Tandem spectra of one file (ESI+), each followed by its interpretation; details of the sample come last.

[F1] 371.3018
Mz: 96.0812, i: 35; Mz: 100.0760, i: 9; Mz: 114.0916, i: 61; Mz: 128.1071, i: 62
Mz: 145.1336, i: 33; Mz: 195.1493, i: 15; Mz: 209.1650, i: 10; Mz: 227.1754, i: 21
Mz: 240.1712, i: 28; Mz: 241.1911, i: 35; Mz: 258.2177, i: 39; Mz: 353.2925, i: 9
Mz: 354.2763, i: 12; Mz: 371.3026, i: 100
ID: Ion C19H39N4O3+, likely [M+H]+ of C19H38N4O3; structure open. Estimated probability 0.97. Observed at 2.0 min.
Assigned peaks: 371.3026: precursor; 354.2763: C19H36N3O3+ (NH3 lost); 353.2925: C19H37N4O2+ (H2O lost); 258.2177: C13H28N3O2+; 241.1911: C13H25N2O2+; 240.1712: C12H22N3O2+; 227.1754: C12H23N2O2+; 209.1650: C12H21N2O+; 195.1493: C11H19N2O+; 145.1336: C7H17N2O+; 128.1071: C7H14NO+; 114.0916: C6H12NO+; 100.0760: C5H10NO+; 96.0812: C6H10N+

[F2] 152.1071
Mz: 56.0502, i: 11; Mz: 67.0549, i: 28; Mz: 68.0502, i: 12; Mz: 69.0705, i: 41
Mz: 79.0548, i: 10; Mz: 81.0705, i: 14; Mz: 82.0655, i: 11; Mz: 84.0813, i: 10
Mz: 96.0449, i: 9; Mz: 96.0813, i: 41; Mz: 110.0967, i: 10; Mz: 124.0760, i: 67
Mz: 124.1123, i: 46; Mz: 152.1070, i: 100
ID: The ion is C9H14NO+. Estimated probability 1.00. Observed at 1.8 min.
Assigned peaks: 152.1070: precursor; 124.1123: C8H14N+ (CO lost); 124.0760: C7H10NO+ (C2H4 lost); 110.0967: C7H12N+ (C2H2O lost); 96.0813: C6H10N+ (C3H4O lost); 96.0449: C5H6NO+ (C4H8 lost); 84.0813: C5H10N+ (C4H4O lost); 82.0655: C5H8N+ (C4H6O lost); 81.0705: C6H9+ (C3H5NO lost); 79.0548: C6H7+ (C3H7NO lost); 69.0705: C5H9+ (C4H5NO lost); 68.0502: C4H6N+ (C5H8O lost); 67.0549: C5H7+ (C4H7NO lost); 56.0502: C3H6N+ (C6H8O lost)

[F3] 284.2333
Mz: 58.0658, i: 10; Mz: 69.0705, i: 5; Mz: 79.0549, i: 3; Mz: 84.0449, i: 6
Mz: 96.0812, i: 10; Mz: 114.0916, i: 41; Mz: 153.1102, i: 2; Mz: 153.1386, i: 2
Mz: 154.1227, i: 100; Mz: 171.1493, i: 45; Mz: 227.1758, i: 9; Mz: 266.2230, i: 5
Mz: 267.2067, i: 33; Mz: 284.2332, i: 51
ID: Ion C15H30N3O2+, likely [M+H]+ of C15H29N3O2; structure open. Estimated probability 0.98. Observed at 1.7 min.
Assigned peaks: 284.2332: precursor; 267.2067: C15H27N2O2+ (NH3 lost); 266.2230: C15H28N3O+ (H2O lost); 227.1758: C12H23N2O2+ (C3H7N lost); 171.1493: C9H19N2O+; 154.1227: C9H16NO+; 114.0916: C6H12NO+; 96.0812: C6H10N+; 84.0449: C4H6NO+; 69.0705: C5H9+; 58.0658: C3H8N+

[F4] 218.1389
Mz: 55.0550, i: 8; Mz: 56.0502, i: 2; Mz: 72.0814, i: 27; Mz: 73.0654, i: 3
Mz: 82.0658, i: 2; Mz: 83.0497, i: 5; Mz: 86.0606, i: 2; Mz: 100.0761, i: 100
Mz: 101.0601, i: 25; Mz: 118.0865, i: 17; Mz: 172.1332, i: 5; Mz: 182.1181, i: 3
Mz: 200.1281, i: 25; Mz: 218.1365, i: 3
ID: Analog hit: 3-hydroxynonanoyl 2-aminopentanoic acid | CCCCCCC(O)CC(=O)NC(CCC)C(=O)O | [M+H]+ | delta -56.0626 | -C4H8. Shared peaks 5, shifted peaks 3. So [M+H]+ of C10H19NO4. Reads as C4H8 fewer (shorter chain). The link is tentative. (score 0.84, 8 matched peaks). Observed at 1.8 min.
Assigned peaks: 200.1281: C10H18NO3+ (H2O lost); 182.1181: C10H16NO2+ (2 H2O lost); 118.0865: C5H12NO2+; 101.0601: C5H9O2+; 100.0761: C5H10NO+; 83.0497: C5H7O+; 82.0658: C5H8N+; 56.0502: C3H6N+; 55.0550: C4H7+

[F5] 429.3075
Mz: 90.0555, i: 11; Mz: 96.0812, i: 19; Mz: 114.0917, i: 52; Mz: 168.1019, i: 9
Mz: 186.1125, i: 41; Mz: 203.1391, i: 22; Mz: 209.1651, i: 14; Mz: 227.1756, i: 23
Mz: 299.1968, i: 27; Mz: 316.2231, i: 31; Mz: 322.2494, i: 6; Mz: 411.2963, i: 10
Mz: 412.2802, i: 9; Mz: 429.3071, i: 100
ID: Ion C21H41N4O5+, likely [M+H]+ of C21H40N4O5; structure open. Likely class: Carboxylic acids and derivatives. Estimated probability 0.98. Observed at 2.0 min.
Assigned peaks: 429.3071: precursor; 322.2494: C18H32N3O2+; 299.1968: C15H27N2O4+; 227.1756: C12H23N2O2+; 209.1651: C12H21N2O+; 203.1391: C9H19N2O3+; 186.1125: C9H16NO3+; 168.1019: C9H14NO2+; 114.0917: C6H12NO+; 96.0812: C6H10N+; 90.0555: C3H8NO2+
Possible structures for C21H40N4O5 [M+H]+ (probability): NCCCCCC(=O)NCCCCCC(=O)NCCCCCC(=O)NCCC(=O)O (in silico): 17%; something else: 83%

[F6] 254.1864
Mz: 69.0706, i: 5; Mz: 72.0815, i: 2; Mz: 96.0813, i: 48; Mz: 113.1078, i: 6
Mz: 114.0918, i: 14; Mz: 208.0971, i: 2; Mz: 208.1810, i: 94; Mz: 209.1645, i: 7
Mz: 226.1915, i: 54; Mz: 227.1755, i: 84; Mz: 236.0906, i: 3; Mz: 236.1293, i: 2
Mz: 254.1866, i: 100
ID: The ion is C13H24N3O2+. Estimated probability 0.95. Observed at 2.0 min.
Assigned peaks: 254.1866: precursor; 227.1755: C12H23N2O2+ (HCN lost); 226.1915: C12H24N3O+ (CO lost); 208.1810: C12H22N3+ (CH2O2 lost); 114.0918: C6H12NO+; 113.1078: C6H13N2+; 96.0813: C6H10N+; 69.0706: C5H9+

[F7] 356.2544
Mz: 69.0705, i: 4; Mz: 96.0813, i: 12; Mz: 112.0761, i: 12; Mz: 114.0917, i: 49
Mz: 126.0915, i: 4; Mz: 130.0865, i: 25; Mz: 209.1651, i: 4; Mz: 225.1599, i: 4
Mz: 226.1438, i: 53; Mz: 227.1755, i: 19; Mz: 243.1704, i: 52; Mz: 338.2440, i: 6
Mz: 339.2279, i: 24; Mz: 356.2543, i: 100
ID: The ion is C18H34N3O4+. Estimated probability 0.99. Observed at 1.8 min.
Assigned peaks: 356.2543: precursor; 338.2440: C18H32N3O3+ (H2O lost); 243.1704: C12H23N2O3+; 227.1755: C12H23N2O2+; 226.1438: C12H20NO3+; 225.1599: C12H21N2O2+; 209.1651: C12H21N2O+; 130.0865: C6H12NO2+; 126.0915: C7H12NO+; 114.0917: C6H12NO+; 112.0761: C6H10NO+; 96.0813: C6H10N+; 69.0705: C5H9+

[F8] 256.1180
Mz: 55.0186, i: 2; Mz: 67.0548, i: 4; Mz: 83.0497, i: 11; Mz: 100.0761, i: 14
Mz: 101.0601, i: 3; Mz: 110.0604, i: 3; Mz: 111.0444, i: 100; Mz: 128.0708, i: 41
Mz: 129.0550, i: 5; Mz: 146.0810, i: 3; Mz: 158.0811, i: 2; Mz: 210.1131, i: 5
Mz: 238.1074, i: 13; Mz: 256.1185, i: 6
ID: The ion is C12H18NO5+. Estimated probability 1.00. Observed at 2.1 min.
Assigned peaks: 256.1185: precursor; 238.1074: C12H16NO4+ (H2O lost); 210.1131: C11H16NO3+ (CH2O2 lost); 129.0550: C6H9O3+; 128.0708: C6H10NO2+; 111.0444: C6H7O2+; 100.0761: C5H10NO+; 83.0497: C5H7O+

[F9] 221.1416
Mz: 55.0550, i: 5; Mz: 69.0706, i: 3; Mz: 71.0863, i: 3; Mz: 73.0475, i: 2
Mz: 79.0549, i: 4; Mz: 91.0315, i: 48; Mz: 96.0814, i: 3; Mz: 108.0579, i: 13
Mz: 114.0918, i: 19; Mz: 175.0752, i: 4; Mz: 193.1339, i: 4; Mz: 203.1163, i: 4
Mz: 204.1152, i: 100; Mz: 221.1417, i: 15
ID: Ion C10H22ClN2O+, likely [M+H]+ of C10H21ClN2O; structure open. Estimated probability 0.98. Observed at 1.7 min.
Assigned peaks: 221.1417: precursor; 204.1152: C10H19ClNO+ (NH3 lost); 114.0918: C6H12NO+; 108.0579: C4H11ClN+; 91.0315: C4H8Cl+; 55.0550: C4H7+
Possible structures for C10H21ClN2O [M+H]+ (probability): NCCCCCC(=O)NCCCCCl (in silico): 17%; something else: 83%

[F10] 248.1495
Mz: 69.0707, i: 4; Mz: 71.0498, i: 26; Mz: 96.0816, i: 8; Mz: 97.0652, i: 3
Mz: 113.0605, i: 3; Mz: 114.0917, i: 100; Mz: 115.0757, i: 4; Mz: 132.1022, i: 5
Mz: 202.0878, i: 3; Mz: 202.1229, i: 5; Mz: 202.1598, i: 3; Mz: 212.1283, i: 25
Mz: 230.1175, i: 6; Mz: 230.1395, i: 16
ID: Ion C11H22NO5+, likely [M+H]+ of C11H21NO5; structure open. Estimated probability 0.91. Observed at 2.1 min.
Assigned peaks: 230.1395: C11H20NO4+ (H2O lost); 212.1283: C11H18NO3+ (2 H2O lost); 132.1022: C6H14NO2+; 114.0917: C6H12NO+; 96.0816: C6H10N+; 71.0498: C4H7O+; 69.0707: C5H9+

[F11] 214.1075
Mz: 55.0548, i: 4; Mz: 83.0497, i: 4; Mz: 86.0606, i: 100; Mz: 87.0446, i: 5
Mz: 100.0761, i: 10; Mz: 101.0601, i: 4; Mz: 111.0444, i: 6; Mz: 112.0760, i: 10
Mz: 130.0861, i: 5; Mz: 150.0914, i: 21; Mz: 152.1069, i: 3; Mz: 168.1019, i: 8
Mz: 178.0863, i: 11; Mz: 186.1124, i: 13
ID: The ion is C10H16NO4+. Estimated probability 1.00. Observed at 1.9 min.
Assigned peaks: 186.1124: C9H16NO3+ (CO lost); 178.0863: C10H12NO2+ (2 H2O lost); 168.1019: C9H14NO2+ (CH2O2 lost); 150.0914: C9H12NO+ (CH2O2 + H2O lost); 130.0861: C6H12NO2+ (C4H4O2 lost); 112.0760: C6H10NO+; 111.0444: C6H7O2+; 100.0761: C5H10NO+; 87.0446: C4H7O2+; 86.0606: C4H8NO+; 83.0497: C5H7O+

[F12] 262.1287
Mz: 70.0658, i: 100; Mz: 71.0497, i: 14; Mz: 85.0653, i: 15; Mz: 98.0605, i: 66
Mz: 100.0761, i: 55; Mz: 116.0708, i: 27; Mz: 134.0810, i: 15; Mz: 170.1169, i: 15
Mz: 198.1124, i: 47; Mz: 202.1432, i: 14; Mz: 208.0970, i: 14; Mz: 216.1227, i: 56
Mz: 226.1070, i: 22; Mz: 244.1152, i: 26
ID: Ion C11H20NO6+, likely [M+H]+ of C11H19NO6; structure open. Likely class: Carboxylic acids and derivatives. Estimated probability 0.95. Observed at 1.6 min.
Assigned peaks: 208.0970: C11H14NO3+ (3 H2O lost); 198.1124: C10H16NO3+ (CH2O2 + H2O lost); 134.0810: C5H12NO3+; 116.0708: C5H10NO2+; 100.0761: C5H10NO+; 98.0605: C5H8NO+; 85.0653: C5H9O+; 71.0497: C4H7O+; 70.0658: C4H8N+

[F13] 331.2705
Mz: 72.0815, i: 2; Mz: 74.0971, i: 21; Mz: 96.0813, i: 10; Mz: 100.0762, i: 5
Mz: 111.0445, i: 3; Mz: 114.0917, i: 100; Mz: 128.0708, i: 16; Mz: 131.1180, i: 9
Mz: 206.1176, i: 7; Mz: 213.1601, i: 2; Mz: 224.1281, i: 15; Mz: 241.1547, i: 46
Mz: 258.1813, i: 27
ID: The ion is C16H35N4O3+. This ion alone may not settle the call. Estimated probability 0.94. Observed at 1.6 min.
Assigned peaks: 258.1813: C12H24N3O3+ (C4H11N lost); 131.1180: C6H15N2O+; 128.0708: C6H10NO2+; 114.0917: C6H12NO+; 100.0762: C5H10NO+; 96.0813: C6H10N+; 74.0971: C4H12N+

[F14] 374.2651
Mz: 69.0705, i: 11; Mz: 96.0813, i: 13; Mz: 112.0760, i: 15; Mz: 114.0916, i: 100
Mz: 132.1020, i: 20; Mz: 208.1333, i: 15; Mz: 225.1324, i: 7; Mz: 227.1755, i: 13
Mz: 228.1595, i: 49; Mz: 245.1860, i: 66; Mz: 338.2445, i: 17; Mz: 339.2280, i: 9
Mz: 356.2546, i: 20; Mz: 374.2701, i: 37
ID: Ion C18H36N3O5+, likely [M+H]+ of C18H35N3O5; structure open. Estimated probability 0.97. Observed at 2.1 min.
Assigned peaks: 374.2701: precursor; 356.2546: C18H34N3O4+ (H2O lost); 338.2445: C18H32N3O3+ (2 H2O lost); 245.1860: C12H25N2O3+; 228.1595: C12H22NO3+; 227.1755: C12H23N2O2+; 132.1020: C6H14NO2+; 114.0916: C6H12NO+; 112.0760: C6H10NO+; 96.0813: C6H10N+; 69.0705: C5H9+

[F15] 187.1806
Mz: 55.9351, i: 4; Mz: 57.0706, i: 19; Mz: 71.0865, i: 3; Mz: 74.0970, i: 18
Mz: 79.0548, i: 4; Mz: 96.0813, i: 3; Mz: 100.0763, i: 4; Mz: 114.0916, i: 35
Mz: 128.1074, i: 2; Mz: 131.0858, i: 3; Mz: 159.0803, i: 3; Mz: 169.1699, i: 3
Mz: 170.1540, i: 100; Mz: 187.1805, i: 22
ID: Ion C10H23N2O+, likely [M+H]+ of C10H22N2O; structure open. Estimated probability 0.98. Observed at 1.6 min.
Assigned peaks: 187.1805: precursor; 170.1540: C10H20NO+ (NH3 lost); 114.0916: C6H12NO+ (C4H11N lost); 79.0548: C6H7+; 74.0970: C4H12N+; 57.0706: C4H9+

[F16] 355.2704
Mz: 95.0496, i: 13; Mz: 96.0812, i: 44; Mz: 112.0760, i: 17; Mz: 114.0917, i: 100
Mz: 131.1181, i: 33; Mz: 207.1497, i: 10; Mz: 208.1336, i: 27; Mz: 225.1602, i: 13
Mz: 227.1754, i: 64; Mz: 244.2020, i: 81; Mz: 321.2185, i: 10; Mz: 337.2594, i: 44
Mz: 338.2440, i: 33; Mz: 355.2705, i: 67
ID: Ion C18H35N4O3+, likely [M+H]+ of C18H34N4O3; structure open. Estimated probability 0.96. Observed at 1.9 min.
Assigned peaks: 355.2705: precursor; 244.2020: C12H26N3O2+; 227.1754: C12H23N2O2+; 225.1602: C12H21N2O2+; 208.1336: C12H18NO2+; 207.1497: C12H19N2O+; 131.1181: C6H15N2O+; 114.0917: C6H12NO+; 112.0760: C6H10NO+; 96.0812: C6H10N+; 95.0496: C6H7O+

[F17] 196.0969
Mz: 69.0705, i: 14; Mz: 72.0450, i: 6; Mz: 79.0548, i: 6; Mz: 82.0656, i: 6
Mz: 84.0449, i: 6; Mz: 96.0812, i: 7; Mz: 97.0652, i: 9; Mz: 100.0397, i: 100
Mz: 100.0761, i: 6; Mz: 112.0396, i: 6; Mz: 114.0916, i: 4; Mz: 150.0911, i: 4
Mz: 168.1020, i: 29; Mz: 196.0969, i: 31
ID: The ion is C10H14NO3+. Estimated probability 1.00. Observed at 1.9 min.
Assigned peaks: 196.0969: precursor; 168.1020: C9H14NO2+ (CO lost); 112.0396: C5H6NO2+ (C5H8O lost); 100.0761: C5H10NO+ (C5H4O2 lost); 100.0397: C4H6NO2+ (C6H8O lost); 97.0652: C6H9O+ (C4H5NO2 lost); 96.0812: C6H10N+; 84.0449: C4H6NO+; 82.0656: C5H8N+; 79.0548: C6H7+; 72.0450: C3H6NO+; 69.0705: C5H9+

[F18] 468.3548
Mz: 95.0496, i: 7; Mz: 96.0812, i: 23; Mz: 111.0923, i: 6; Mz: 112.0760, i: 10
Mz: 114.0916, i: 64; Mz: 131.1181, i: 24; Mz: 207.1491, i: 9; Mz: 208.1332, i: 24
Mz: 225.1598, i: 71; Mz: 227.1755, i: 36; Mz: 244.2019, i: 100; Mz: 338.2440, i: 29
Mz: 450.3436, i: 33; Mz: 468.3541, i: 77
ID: The ion is C24H46N5O4+. Estimated probability 0.94. Observed at 2.0 min.
Assigned peaks: 468.3541: precursor; 244.2019: C12H26N3O2+; 227.1755: C12H23N2O2+; 225.1598: C12H21N2O2+; 208.1332: C12H18NO2+; 207.1491: C12H19N2O+; 131.1181: C6H15N2O+; 114.0916: C6H12NO+; 112.0760: C6H10NO+; 111.0923: C6H11N2+; 96.0812: C6H10N+; 95.0496: C6H7O+

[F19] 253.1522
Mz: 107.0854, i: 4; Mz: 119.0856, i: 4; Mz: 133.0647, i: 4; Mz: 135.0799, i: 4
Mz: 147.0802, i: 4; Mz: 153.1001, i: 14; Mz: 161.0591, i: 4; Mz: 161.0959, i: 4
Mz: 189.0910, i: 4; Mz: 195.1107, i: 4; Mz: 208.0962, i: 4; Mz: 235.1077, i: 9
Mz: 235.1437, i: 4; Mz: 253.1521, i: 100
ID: The ion is C11H22N2NaO3+. This ion alone may not settle the call. Estimated probability 0.97. Observed at 2.0 min.
Assigned peaks: 253.1521: precursor; 195.1107: C8H16N2NaO2+ (C3H6O lost); 161.0959: C11H13O+ (H9N2NaO2 lost); 153.1001: C6H14N2NaO+; 147.0802: C10H11O+; 133.0647: C9H9O+; 119.0856: C9H11+; 107.0854: C8H11+

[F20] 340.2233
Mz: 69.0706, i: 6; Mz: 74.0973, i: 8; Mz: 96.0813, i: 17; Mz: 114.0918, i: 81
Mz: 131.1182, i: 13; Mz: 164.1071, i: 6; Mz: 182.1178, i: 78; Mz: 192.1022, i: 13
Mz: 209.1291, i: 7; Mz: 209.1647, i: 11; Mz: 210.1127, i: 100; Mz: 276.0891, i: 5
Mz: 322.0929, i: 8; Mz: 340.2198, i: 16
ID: Ion C17H30N3O4+, likely [M+H]+ of C17H29N3O4; structure open. Estimated probability 0.85. Observed at 2.0 min.
Assigned peaks: 210.1127: C11H16NO3+; 209.1647: C12H21N2O+; 209.1291: C11H17N2O2+; 192.1022: C11H14NO2+; 182.1178: C10H16NO2+; 164.1071: C10H14NO+; 131.1182: C6H15N2O+; 114.0918: C6H12NO+; 96.0813: C6H10N+; 74.0973: C4H12N+; 69.0706: C5H9+

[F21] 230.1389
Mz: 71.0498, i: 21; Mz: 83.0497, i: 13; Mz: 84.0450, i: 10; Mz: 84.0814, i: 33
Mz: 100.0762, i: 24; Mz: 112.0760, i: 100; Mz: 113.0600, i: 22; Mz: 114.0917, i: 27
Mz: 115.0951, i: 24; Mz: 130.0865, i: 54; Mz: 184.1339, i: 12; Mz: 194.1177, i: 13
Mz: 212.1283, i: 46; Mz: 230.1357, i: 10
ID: The ion is C11H20NO4+. Estimated probability 1.00. Observed at 2.1 min.
Assigned peaks: 212.1283: C11H18NO3+ (H2O lost); 194.1177: C11H16NO2+ (2 H2O lost); 184.1339: C10H18NO2+ (CH2O2 lost); 130.0865: C6H12NO2+; 114.0917: C6H12NO+; 113.0600: C6H9O2+; 112.0760: C6H10NO+; 100.0762: C5H10NO+; 84.0814: C5H10N+; 84.0450: C4H6NO+; 83.0497: C5H7O+; 71.0498: C4H7O+

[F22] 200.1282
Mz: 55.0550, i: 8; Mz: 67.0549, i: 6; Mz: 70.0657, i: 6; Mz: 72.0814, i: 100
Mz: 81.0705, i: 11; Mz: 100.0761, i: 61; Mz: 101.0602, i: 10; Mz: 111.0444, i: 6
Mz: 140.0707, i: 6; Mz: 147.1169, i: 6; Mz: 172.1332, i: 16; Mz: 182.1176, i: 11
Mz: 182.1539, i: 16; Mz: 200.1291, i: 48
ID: The ion is C10H18NO3+. Estimated probability 1.00. Observed at 1.8 min.
Assigned peaks: 200.1291: precursor; 182.1176: C10H16NO2+ (H2O lost); 172.1332: C9H18NO2+ (CO lost); 140.0707: C7H10NO2+ (C3H8O lost); 111.0444: C6H7O2+ (C4H11NO lost); 101.0602: C5H9O2+ (C5H9NO lost); 100.0761: C5H10NO+; 81.0705: C6H9+; 72.0814: C4H10N+; 70.0657: C4H8N+; 67.0549: C5H7+; 55.0550: C4H7+

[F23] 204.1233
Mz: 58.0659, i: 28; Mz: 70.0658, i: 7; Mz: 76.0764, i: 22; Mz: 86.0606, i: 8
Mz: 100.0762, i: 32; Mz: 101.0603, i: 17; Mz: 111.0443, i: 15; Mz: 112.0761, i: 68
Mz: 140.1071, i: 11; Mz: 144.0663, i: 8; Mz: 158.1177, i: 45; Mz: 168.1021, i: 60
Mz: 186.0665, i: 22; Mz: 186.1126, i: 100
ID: The ion is C9H18NO4+. Estimated probability 0.99. Observed at 1.5 min.
Assigned peaks: 186.1126: C9H16NO3+ (H2O lost); 168.1021: C9H14NO2+ (2 H2O lost); 158.1177: C8H16NO2+ (CH2O2 lost); 144.0663: C6H10NO3+ (C3H8O lost); 140.1071: C8H14NO+ (CH2O2 + H2O lost); 112.0761: C6H10NO+ (C3H8O3 lost); 111.0443: C6H7O2+ (C3H11NO2 lost); 101.0603: C5H9O2+; 100.0762: C5H10NO+; 86.0606: C4H8NO+; 76.0764: C3H10NO+; 70.0658: C4H8N+; 58.0659: C3H8N+

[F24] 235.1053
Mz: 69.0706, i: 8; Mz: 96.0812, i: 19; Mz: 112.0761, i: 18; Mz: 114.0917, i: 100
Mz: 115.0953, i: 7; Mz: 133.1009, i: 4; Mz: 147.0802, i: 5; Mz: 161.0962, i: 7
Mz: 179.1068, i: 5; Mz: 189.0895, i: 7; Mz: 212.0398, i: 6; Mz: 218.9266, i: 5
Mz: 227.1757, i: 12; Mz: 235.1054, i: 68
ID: The ion is C10H16N2NaO3+. This ion alone may not settle the call. Estimated probability 0.96. Observed at 2.0 min.
Assigned peaks: 235.1054: precursor; 147.0802: C10H11O+ (H5N2NaO2 lost); 114.0917: C6H12NO+; 112.0761: C6H10NO+; 96.0812: C6H10N+; 69.0706: C5H9+

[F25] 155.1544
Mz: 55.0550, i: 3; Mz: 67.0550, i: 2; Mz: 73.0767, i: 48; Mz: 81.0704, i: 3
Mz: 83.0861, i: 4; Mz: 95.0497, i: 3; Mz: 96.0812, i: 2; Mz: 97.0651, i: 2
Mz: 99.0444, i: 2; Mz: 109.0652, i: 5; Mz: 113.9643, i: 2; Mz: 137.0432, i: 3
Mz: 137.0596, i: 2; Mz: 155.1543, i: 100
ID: The ion is C9H19N2+. Likely class: Organonitrogen compounds. Estimated probability 0.99. Observed at 1.8 min.
Assigned peaks: 155.1543: precursor; 96.0812: C6H10N+ (C3H9N lost); 83.0861: C6H11+ (C3H8N2 lost); 81.0704: C6H9+ (C3H10N2 lost); 73.0767: C3H9N2+ (C6H10 lost); 55.0550: C4H7+

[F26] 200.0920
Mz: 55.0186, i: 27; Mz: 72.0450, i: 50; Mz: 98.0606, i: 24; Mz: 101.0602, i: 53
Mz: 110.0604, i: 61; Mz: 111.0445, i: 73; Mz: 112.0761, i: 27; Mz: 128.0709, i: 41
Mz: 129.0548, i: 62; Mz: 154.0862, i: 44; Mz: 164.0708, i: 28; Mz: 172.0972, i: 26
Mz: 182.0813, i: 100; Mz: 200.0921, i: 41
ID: The ion is C9H14NO4+. Estimated probability 1.00. Observed at 1.5 min.
Assigned peaks: 200.0921: precursor; 182.0813: C9H12NO3+ (H2O lost); 172.0972: C8H14NO3+ (CO lost); 164.0708: C9H10NO2+ (2 H2O lost); 154.0862: C8H12NO2+ (CH2O2 lost); 129.0548: C6H9O3+ (C3H5NO lost); 128.0709: C6H10NO2+ (C3H4O2 lost); 112.0761: C6H10NO+ (C3H4O3 lost); 111.0445: C6H7O2+ (C3H7NO2 lost); 110.0604: C6H8NO+ (C3H6O3 lost); 101.0602: C5H9O2+ (C4H5NO2 lost); 98.0606: C5H8NO+; 72.0450: C3H6NO+; 55.0186: C3H3O+

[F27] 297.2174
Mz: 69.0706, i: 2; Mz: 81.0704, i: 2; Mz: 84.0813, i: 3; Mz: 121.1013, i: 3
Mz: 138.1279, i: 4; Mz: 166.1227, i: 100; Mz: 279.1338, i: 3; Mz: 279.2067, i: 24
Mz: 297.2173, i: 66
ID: The ion is C16H29N2O3+. Estimated probability 0.99. Observed at 1.9 min.
Assigned peaks: 297.2173: precursor; 166.1227: C10H16NO+; 138.1279: C9H16N+

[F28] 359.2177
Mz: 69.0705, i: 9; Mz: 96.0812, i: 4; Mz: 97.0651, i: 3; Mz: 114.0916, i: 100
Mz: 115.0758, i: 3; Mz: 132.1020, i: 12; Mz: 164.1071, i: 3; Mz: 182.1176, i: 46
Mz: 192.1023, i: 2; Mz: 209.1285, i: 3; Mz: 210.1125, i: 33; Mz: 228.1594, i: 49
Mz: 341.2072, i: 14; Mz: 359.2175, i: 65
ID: Ion C17H31N2O6+, likely [M+H]+ of C17H30N2O6; structure open. Estimated probability 0.99. Observed at 1.8 min.
Assigned peaks: 359.2175: precursor; 228.1594: C12H22NO3+; 210.1125: C11H16NO3+; 182.1176: C10H16NO2+; 132.1020: C6H14NO2+; 114.0916: C6H12NO+; 69.0705: C5H9+
Possible structures for C17H30N2O6 [M+H]+ (probability): O=C(O)CCCCCNC(=O)CCCCCNC(=O)CCCC(=O)O (in silico): 19%; something else: 81%

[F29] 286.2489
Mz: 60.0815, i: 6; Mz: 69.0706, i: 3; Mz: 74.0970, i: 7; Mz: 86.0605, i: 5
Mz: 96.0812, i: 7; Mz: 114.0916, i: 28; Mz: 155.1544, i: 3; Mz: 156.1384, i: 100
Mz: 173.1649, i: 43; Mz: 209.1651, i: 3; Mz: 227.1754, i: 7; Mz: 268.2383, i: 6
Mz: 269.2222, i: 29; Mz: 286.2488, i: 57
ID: Ion C15H32N3O2+, likely [M+H]+ of C15H31N3O2; structure open. Estimated probability 0.99. Observed at 1.9 min.
Assigned peaks: 286.2488: precursor; 268.2383: C15H30N3O+ (H2O lost); 227.1754: C12H23N2O2+ (C3H9N lost); 173.1649: C9H21N2O+; 156.1384: C9H18NO+; 114.0916: C6H12NO+; 96.0812: C6H10N+; 86.0605: C4H8NO+; 74.0970: C4H12N+; 60.0815: C3H10N+
Possible structures for C15H31N3O2 [M+H]+ (probability): 6-amino-N-[6-oxo-6-(propylamino)hexyl]hexanamide, CCCNC(=O)CCCCCNC(=O)CCCCCN: 30%; something else: 70%

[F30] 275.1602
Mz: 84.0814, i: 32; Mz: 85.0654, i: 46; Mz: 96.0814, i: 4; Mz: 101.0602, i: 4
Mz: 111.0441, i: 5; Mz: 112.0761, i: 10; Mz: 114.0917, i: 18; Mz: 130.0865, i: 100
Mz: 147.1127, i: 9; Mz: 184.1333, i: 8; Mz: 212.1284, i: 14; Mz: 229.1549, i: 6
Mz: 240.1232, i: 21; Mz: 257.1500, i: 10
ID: The ion is C12H23N2O5+. Likely class: Carboxylic acids and derivatives. Estimated probability 1.00. Observed at 1.7 min.
Assigned peaks: 257.1500: C12H21N2O4+ (H2O lost); 240.1232: C12H18NO4+ (H2O + NH3 lost); 229.1549: C11H21N2O3+ (CH2O2 lost); 212.1284: C11H18NO3+ (CH5NO2 lost); 184.1333: C10H18NO2+ (C2H5NO3 lost); 147.1127: C6H15N2O2+; 130.0865: C6H12NO2+; 114.0917: C6H12NO+; 112.0761: C6H10NO+; 111.0441: C6H7O2+; 101.0602: C5H9O2+; 96.0814: C6H10N+; 85.0654: C5H9O+; 84.0814: C5H10N+

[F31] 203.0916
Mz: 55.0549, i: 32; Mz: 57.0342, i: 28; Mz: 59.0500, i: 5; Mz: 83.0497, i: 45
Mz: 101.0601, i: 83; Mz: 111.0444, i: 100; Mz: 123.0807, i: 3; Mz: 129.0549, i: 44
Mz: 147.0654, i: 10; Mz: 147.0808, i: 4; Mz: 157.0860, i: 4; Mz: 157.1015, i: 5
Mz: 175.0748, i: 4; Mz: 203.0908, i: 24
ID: The ion is C9H15O5+. Estimated probability 0.99. Observed at 1.9 min.
Assigned peaks: 203.0908: precursor; 147.0654: C6H11O4+ (C3H4O lost); 129.0549: C6H9O3+ (C3H6O2 lost); 111.0444: C6H7O2+ (C3H8O3 lost); 101.0601: C5H9O2+; 83.0497: C5H7O+; 59.0500: C3H7O+; 57.0342: C3H5O+; 55.0549: C4H7+

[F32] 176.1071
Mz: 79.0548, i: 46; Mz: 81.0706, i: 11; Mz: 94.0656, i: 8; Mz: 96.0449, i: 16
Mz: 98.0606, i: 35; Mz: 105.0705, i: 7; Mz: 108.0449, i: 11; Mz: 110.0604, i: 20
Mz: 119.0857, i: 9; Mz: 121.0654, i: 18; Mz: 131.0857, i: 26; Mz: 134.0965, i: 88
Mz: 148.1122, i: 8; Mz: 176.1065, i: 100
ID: The ion is C11H14NO+. Estimated probability 1.00. Observed at 1.8 min.
Assigned peaks: 176.1065: precursor; 148.1122: C10H14N+ (CO lost); 134.0965: C9H12N+ (C2H2O lost); 131.0857: C10H11+ (CH3NO lost); 121.0654: C8H9O+ (C3H5N lost); 119.0857: C9H11+ (C2H3NO lost); 110.0604: C6H8NO+ (C5H6 lost); 108.0449: C6H6NO+ (C5H8 lost); 105.0705: C8H9+ (C3H5NO lost); 98.0606: C5H8NO+ (C6H6 lost); 96.0449: C5H6NO+ (C6H8 lost); 94.0656: C6H8N+ (C5H6O lost); 81.0706: C6H9+ (C5H5NO lost); 79.0548: C6H7+ (C5H7NO lost)

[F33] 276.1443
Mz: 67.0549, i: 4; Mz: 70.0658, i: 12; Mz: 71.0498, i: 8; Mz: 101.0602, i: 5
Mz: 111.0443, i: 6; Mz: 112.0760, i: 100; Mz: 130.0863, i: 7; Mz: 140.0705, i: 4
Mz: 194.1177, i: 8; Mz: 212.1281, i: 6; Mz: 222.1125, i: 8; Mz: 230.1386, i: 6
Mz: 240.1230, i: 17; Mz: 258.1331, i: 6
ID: Ion C12H22NO6+, likely [M+H]+ of C12H21NO6; structure open. Estimated probability 0.90. Observed at 1.9 min.
Assigned peaks: 240.1230: C12H18NO4+ (2 H2O lost); 230.1386: C11H20NO4+ (CH2O2 lost); 222.1125: C12H16NO3+ (3 H2O lost); 212.1281: C11H18NO3+ (CH2O2 + H2O lost); 194.1177: C11H16NO2+ (CH6O4 lost); 140.0705: C7H10NO2+; 130.0863: C6H12NO2+; 112.0760: C6H10NO+; 111.0443: C6H7O2+; 101.0602: C5H9O2+; 71.0498: C4H7O+; 70.0658: C4H8N+; 67.0549: C5H7+

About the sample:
Source given for the study: environmental samples
Instrument: Q Exactive HF
Preparation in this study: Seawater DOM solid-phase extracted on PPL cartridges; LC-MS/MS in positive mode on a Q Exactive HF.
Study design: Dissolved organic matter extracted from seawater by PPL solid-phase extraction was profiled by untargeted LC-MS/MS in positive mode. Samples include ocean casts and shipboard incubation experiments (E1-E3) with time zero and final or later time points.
Sample metadata: method: LC-MS/MS positive mode, Q Exactive HF; setting: incubation experiment E1; material: seawater dissolved organic matter; extract: PPL solid-phase extraction
Title: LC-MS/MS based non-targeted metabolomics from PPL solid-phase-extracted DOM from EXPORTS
